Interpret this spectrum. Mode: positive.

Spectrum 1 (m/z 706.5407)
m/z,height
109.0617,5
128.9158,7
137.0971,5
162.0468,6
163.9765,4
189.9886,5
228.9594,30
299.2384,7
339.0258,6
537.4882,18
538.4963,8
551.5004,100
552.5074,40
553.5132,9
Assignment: The ion is C38H77NO8P+. Class: Glycerophospholipids. RT 349 s.
Assigned peaks: 137.0971: C9H13O+ | 189.9886: C5H5NO5P+ | 299.2384: C21H31O+ | 537.4882: C34H65O4+ | 538.4963: C37H64NO+ | 551.5004: C35H67O4+

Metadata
Organism or sample type: Photobacterium galatheae
Acquired on: impact HD
Extract: water
Strain: DSM 100496
Setting: growth temperature 30 C
Medium: DSMZ medium 830
Dataset: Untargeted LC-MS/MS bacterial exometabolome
